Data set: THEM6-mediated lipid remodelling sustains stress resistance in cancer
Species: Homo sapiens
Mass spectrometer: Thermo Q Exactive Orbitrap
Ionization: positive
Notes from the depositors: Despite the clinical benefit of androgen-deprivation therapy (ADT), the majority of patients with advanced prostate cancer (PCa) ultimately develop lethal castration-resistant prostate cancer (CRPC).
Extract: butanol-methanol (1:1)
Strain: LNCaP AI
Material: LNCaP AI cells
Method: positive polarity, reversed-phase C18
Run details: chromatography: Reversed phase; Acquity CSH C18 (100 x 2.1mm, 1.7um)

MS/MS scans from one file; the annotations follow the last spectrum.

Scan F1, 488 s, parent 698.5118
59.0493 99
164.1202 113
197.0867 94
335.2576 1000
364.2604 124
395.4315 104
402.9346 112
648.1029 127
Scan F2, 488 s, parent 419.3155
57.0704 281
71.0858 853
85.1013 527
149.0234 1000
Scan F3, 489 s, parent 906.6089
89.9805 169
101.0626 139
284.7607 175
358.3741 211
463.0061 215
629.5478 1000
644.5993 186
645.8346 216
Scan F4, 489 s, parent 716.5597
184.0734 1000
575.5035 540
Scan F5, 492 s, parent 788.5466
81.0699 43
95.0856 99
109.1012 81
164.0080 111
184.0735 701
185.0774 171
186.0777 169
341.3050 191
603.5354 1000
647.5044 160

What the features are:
F1 (698.5118): The ion is C39H73NO7P+. Likely class: Glycerophospholipids. (p = 0.99).
Annotated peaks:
  59.0493 C3H7O+
  335.2576 C21H35O3+
  364.2604 C18H39NO4P+
F2 (419.3155): Precursor ion composition C26H43O4+; no structure assigned.
Annotated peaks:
  57.0704 C4H9+
  71.0858 C5H11+
  85.1013 C6H13+
  149.0234 C8H5O3+
F3 (906.6089): [M+NH4]+ of PI 38:3, C47H85O13P (rule-based lipid annotation).
Annotated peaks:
  644.5993 C42H78NO3+
F4 (716.5597): Level 3: PC O-32:2 | C40H78NO7P | [M+H]+.
Annotated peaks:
  184.0734 C5H15NO4P+
  575.5035 C37H67O4+
F5 (788.5466): Lipid: PS 36:2 (C42H78NO10P, [M+H]+). Only the total of carbons and double bonds is known.
Annotated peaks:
  81.0699 C6H9+
  95.0856 C7H11+
  109.1012 C8H13+
  341.3050 C21H41O3+
  603.5354 C39H71O4+
